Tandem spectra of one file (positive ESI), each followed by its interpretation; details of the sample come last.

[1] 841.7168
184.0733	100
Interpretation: Fragments are those of a sphingomyelin. Mass fits SM 44:2;O2, C49H97N2O6P, as [M+H]+. Only the total of carbons and double bonds is known. It comes off at 11.1 min. Energy setting: 22.5.
Peak formulas, by exact mass: 184.0733 C5H15NO4P+

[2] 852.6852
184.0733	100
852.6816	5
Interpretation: Level 3: PC O-42:4 | C50H94NO7P | [M+H]+. It comes off at 11.0 min. Energy setting: 22.5.
Peak formulas, by exact mass: 852.6816 C50H95NO7P+ (precursor); 184.0733 C5H15NO4P+

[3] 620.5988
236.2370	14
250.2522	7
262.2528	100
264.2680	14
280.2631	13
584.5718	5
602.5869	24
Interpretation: Likely formula C40H77NO3 ([M+H]+, ion C40H78NO3+). Estimated probability 0.94. It comes off at 10.7 min. Energy setting: 22.5.
Peak formulas, by exact mass: 602.5869 C40H76NO2+; 280.2631 C18H34NO+; 264.2680 C18H34N+; 262.2528 C18H32N+; 250.2522 C17H32N+; 236.2370 C16H30N+

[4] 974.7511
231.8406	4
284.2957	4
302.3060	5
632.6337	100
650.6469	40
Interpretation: Likely formula C54H103NO13 ([M+H]+, ion C54H104NO13+). Likely class: Sphingolipids. Estimated probability 0.97. It comes off at 10.6 min. Energy setting: 22.5.
Peak formulas, by exact mass: 650.6469 C42H84NO3+; 632.6337 C42H82NO2+; 302.3060 C18H40NO2+; 284.2957 C18H38NO+

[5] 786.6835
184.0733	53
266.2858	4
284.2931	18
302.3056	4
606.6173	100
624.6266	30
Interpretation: [M+H]+ of HexCer 40:0;O2, C46H91NO8; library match, given at the level the spectrum supports. It comes off at 11.0 min. Energy setting: 22.5.
Peak formulas, by exact mass: 624.6266 C40H82NO3+; 606.6173 C40H80NO2+; 302.3056 C18H40NO2+; 284.2931 C18H38NO+; 184.0733 C9H12O4+•

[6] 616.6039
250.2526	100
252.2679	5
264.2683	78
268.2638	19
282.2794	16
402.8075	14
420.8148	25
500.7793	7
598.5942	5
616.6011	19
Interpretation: Composition C41H78NO2+; not identified further. Likely class: Sphingolipids. Estimated probability 0.93. It comes off at 11.0 min. Energy setting: 22.5.
Peak formulas, by exact mass: 616.6011 C41H78NO2+ (precursor); 598.5942 C41H76NO+; 282.2794 C18H36NO+; 268.2638 C17H34NO+; 264.2683 C18H34N+; 252.2679 C17H34N+; 250.2526 C17H32N+

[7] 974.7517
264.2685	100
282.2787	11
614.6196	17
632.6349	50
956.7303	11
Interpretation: Likely formula C54H103NO13 ([M+H]+, ion C54H104NO13+). Estimated probability 1.00. It comes off at 11.1 min. Energy setting: 22.5.
Peak formulas, by exact mass: 632.6349 C42H82NO2+; 282.2787 C18H36NO+; 264.2685 C18H34N+

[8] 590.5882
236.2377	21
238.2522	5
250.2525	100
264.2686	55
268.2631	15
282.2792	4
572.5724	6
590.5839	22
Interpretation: Composition C39H76NO2+; not identified further. Likely class: Sphingolipids. Estimated probability 0.99. It comes off at 11.0 min. Energy setting: 22.5.
Peak formulas, by exact mass: 590.5839 C39H76NO2+ (precursor); 282.2792 C18H36NO+; 268.2631 C17H34NO+; 264.2686 C18H34N+; 250.2525 C17H32N+; 238.2522 C16H32N+; 236.2377 C16H30N+

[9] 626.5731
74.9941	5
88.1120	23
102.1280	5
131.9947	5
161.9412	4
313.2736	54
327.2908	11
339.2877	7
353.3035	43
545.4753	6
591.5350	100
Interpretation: Composition C38H76NO5+; not identified further. Estimated probability 1.00. It comes off at 10.9 min. Energy setting: 22.5.
Peak formulas, by exact mass: 591.5350 C38H71O4+; 353.3035 C22H41O3+; 339.2877 C21H39O3+; 327.2908 C20H39O3+; 313.2736 C19H37O3+

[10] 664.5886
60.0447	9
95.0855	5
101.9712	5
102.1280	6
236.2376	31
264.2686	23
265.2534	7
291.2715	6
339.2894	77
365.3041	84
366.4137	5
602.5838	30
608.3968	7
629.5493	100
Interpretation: Composition C41H78NO5+; not identified further. Likely class: Glycerolipids. Estimated probability 1.00. It comes off at 10.6 min. Energy setting: 22.5.
Peak formulas, by exact mass: 629.5493 C41H73O4+; 602.5838 C40H76NO2+; 365.3041 C23H41O3+; 339.2894 C21H39O3+; 265.2534 C18H33O+; 264.2686 C18H34N+; 236.2376 C16H30N+; 95.0855 C7H11+

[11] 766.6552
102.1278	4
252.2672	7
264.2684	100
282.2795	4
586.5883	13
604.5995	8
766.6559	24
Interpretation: Likely formula C46H89NO8 ([M+H-H2O]+, ion C46H88NO7+). Estimated probability 0.96. It comes off at 10.7 min. Energy setting: 22.5.
Peak formulas, by exact mass: 766.6559 C46H88NO7+ (precursor); 604.5995 C40H78NO2+; 282.2795 C18H36NO+; 264.2684 C18H34N+; 252.2672 C17H34N+; 102.1278 C6H16N+

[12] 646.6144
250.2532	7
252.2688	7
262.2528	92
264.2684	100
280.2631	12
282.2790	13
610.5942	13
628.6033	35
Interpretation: Cer 42:3;O2, C42H79NO3, [M+H]+; ceramide by its class-specific fragments. Sum composition; the individual chains are not resolved. It comes off at 10.8 min. Energy setting: 22.5.
Peak formulas, by exact mass: 628.6033 C42H78NO2+; 610.5942 C42H76NO+; 282.2790 C18H36NO+; 280.2631 C18H34NO+; 264.2684 C18H34N+; 262.2528 C18H32N+; 252.2688 C17H34N+; 250.2532 C17H32N+

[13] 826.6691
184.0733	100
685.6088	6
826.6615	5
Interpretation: ether phosphatidylcholine; PC O-40:3; C48H92NO7P; [M+H]+. Sum composition; the individual chains are not resolved. It comes off at 10.8 min. Energy setting: 22.5.
Peak formulas, by exact mass: 826.6615 C48H93NO7P+ (precursor); 685.6088 C45H81O4+; 184.0733 C5H15NO4P+

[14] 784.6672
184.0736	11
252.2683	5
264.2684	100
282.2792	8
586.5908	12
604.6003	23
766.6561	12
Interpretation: HexCer 18:1;O2/22:0, C46H89NO8, [M+H]+; hexosylceramide by its class-specific fragments. Double-bond positions are not determined. It comes off at 10.7 min. Energy setting: 22.5.
Peak formulas, by exact mass: 766.6561 C46H88NO7+; 604.6003 C40H78NO2+; 586.5908 C40H76NO+; 282.2792 C18H36NO+; 264.2684 C18H34N+; 252.2683 C17H34N+

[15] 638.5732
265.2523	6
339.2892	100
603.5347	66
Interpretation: Fragments are those of a diacylglycerol. Mass fits DG 18:1_18:1, C39H72O5, as [M+NH4]+. It comes off at 10.6 min. Energy setting: 22.5.
Peak formulas, by exact mass: 603.5347 C39H71O4+; 339.2892 C21H39O3+; 265.2523 C18H33O+

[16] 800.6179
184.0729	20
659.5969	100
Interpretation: Composition C45H87NO8P+; not identified further. Likely class: Glycerophospholipids. Estimated probability 1.00. It comes off at 10.7 min. Energy setting: 22.5.
Peak formulas, by exact mass: 659.5969 C43H79O4+; 184.0729 C5H15NO4P+

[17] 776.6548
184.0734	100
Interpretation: ether phosphatidylcholine; PC O-36:0; C44H90NO7P; [M+H]+. Only the total of carbons and double bonds is known. It comes off at 10.9 min. Energy setting: 22.5.
Peak formulas, by exact mass: 184.0734 C5H15NO4P+

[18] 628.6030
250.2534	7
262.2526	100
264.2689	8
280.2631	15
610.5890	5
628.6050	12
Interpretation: Composition C42H78NO2+; not identified further. Estimated probability 1.00. It comes off at 10.7 min. Energy setting: 22.5.
Peak formulas, by exact mass: 628.6050 C42H78NO2+ (precursor); 610.5890 C42H76NO+; 280.2631 C18H34NO+; 264.2689 C18H34N+; 262.2526 C18H32N+; 250.2534 C17H32N+

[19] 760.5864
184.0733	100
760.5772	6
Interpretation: Level 3: PC 34:1 | C42H82NO8P | [M+H]+. Only the total of carbons and double bonds is known. It comes off at 10.8 min. Energy setting: 22.5.
Peak formulas, by exact mass: 760.5772 C42H83NO8P+ (precursor); 184.0733 C5H15NO4P+

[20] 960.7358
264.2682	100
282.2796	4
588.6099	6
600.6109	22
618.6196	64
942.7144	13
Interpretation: Likely formula C53H101NO13 ([M+H]+, ion C53H102NO13+). Likely class: Sphingolipids. Estimated probability 0.99. It comes off at 10.8 min. Energy setting: 22.5.
Peak formulas, by exact mass: 618.6196 C41H80NO2+; 600.6109 C41H78NO+; 588.6099 C40H78NO+; 282.2796 C18H36NO+; 264.2682 C18H34N+

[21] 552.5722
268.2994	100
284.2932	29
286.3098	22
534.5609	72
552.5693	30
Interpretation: Likely formula C36H73NO2 ([M+H]+, ion C36H74NO2+). Estimated probability 0.98. It comes off at 10.6 min. Energy setting: 22.5.
Candidates for C36H73NO2 [M+H]+, with the chance of each: N-[(2S,3R)-3-hydroxyoctadecan-2-yl]octadecanamide, CCCCCCCCCCCCCCCCCC(=O)NC(C)C(O)CCCCCCCCCCCCCCC 30%; N-(12-hydroxyoctadecyl)octadecanamide, CCCCCCCCCCCCCCCCCC(=O)NCCCCCCCCCCCC(O)CCCCCC 4%; something else 66%
Peak formulas, by exact mass: 552.5693 C36H74NO2+ (precursor); 534.5609 C36H72NO+; 286.3098 C18H40NO+; 284.2932 C18H38NO+; 268.2994 C18H38N+

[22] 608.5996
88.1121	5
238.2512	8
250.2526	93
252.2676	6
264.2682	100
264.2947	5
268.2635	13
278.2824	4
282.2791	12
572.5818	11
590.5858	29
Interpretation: Level 3: Cer 39:1;O2 | C39H77NO3 | [M+H]+. Sum composition; the individual chains are not resolved. It comes off at 11.0 min. Energy setting: 22.5.
Peak formulas, by exact mass: 590.5858 C39H76NO2+; 282.2791 C18H36NO+; 268.2635 C17H34NO+; 264.2682 C18H34N+; 252.2676 C17H34N+; 250.2526 C17H32N+; 88.1121 C5H14N+

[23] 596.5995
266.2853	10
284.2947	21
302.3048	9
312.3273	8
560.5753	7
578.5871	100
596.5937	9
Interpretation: Cer 38:0;O2, C38H77NO3, [M+H]+ (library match). Sum composition; the individual chains are not resolved. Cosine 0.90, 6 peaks. It comes off at 10.9 min. Energy setting: 22.5.
Peak formulas, by exact mass: 596.5937 C38H78NO3+ (precursor); 578.5871 C38H76NO2+; 560.5753 C38H74NO+; 312.3273 C20H42NO+; 302.3048 C18H40NO2+; 284.2947 C18H38NO+; 266.2853 C18H36N+

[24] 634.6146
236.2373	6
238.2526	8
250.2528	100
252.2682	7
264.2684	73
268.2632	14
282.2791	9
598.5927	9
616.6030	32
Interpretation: ceramide; Cer 41:2;O2; C41H79NO3; [M+H]+. Sum composition; the individual chains are not resolved. It comes off at 11.1 min. Energy setting: 22.5.
Peak formulas, by exact mass: 616.6030 C41H78NO2+; 598.5927 C41H76NO+; 282.2791 C18H36NO+; 268.2632 C17H34NO+; 264.2684 C18H34N+; 252.2682 C17H34N+; 250.2528 C17H32N+; 238.2526 C16H32N+; 236.2373 C16H30N+

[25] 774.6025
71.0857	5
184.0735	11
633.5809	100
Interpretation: Composition C43H85NO8P+; not identified further. Likely class: Glycerophospholipids. Estimated probability 0.96. It comes off at 10.6 min. Energy setting: 22.5.
Peak formulas, by exact mass: 633.5809 C41H77O4+; 184.0735 C5H15NO4P+; 71.0857 C5H11+

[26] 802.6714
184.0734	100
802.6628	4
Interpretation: Level 3: PC O-38:1 | C46H92NO7P | [M+H]+. Only the total of carbons and double bonds is known. It comes off at 11.0 min. Energy setting: 22.5.
Peak formulas, by exact mass: 802.6628 C46H93NO7P+ (precursor); 184.0734 C5H15NO4P+

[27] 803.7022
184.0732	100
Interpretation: SM 41:0;O2, C46H95N2O6P, [M+H]+; sphingomyelin by its class-specific fragments. Sum composition; the individual chains are not resolved. It comes off at 11.1 min. Energy setting: 22.5.
Peak formulas, by exact mass: 184.0732 C5H15NO4P+

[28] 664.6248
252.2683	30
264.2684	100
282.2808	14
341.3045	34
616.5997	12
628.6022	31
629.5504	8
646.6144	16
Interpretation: Likely formula C42H81NO4 ([M+H]+, ion C42H82NO4+). Estimated probability 0.99. It comes off at 11.0 min. Energy setting: 22.5.
Peak formulas, by exact mass: 646.6144 C42H80NO3+; 628.6022 C42H78NO2+; 616.5997 C41H78NO2+; 341.3045 C21H41O3+; 264.2684 C18H34N+; 252.2683 C17H34N+

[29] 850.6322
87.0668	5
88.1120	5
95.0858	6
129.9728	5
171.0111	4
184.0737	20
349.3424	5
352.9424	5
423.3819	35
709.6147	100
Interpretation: Composition C49H89NO8P+; not identified further. Likely class: Glycerophospholipids. Estimated probability 1.00. It comes off at 10.7 min. Energy setting: 22.5.
Peak formulas, by exact mass: 709.6147 C47H81O4+; 423.3819 C27H51O3+; 184.0737 C5H15NO4P+; 95.0858 C7H11+; 88.1120 C5H14N+

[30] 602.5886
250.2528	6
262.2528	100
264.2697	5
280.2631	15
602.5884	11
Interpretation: Composition C40H76NO2+; not identified further. Likely class: Fatty Acyls. Estimated probability 1.00. It comes off at 10.7 min. Energy setting: 22.5.
Peak formulas, by exact mass: 602.5884 C40H76NO2+ (precursor); 280.2631 C18H34NO+; 264.2697 C18H34N+; 262.2528 C18H32N+; 250.2528 C17H32N+

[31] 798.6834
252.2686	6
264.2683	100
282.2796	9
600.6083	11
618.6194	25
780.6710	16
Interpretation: HexCer 18:1;O2/23:0, C47H91NO8, [M+H]+; hexosylceramide by its class-specific fragments. It comes off at 11.1 min. Energy setting: 22.5.
Peak formulas, by exact mass: 780.6710 C47H90NO7+; 618.6194 C41H80NO2+; 600.6083 C41H78NO+; 282.2796 C18H36NO+; 264.2683 C18H34N+; 252.2686 C17H34N+

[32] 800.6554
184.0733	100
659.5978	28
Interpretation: ether phosphatidylcholine; PC O-38:2; C46H90NO7P; [M+H]+. Sum composition; the individual chains are not resolved. It comes off at 10.8 min. Energy setting: 22.5.
Peak formulas, by exact mass: 659.5978 C43H79O4+; 184.0733 C5H15NO4P+

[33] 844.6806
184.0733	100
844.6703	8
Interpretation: PC 40:1, C48H94NO8P, [M+H]+; phosphatidylcholine by its class-specific fragments. Sum composition; the individual chains are not resolved. It comes off at 11.1 min. Energy setting: 22.5.
Peak formulas, by exact mass: 844.6703 C48H95NO8P+ (precursor); 184.0733 C5H15NO4P+

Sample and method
Organism or sample type: Homo sapiens
Acquired on: Thermo Q Exactive Orbitrap
Run details: treatment: untreated control; material: HepG2 cells; time: 24 h; method: Reversed phase; Acquity CSH C18 (100 x 2.1mm, 1.7um); strain: HepG2
Dataset: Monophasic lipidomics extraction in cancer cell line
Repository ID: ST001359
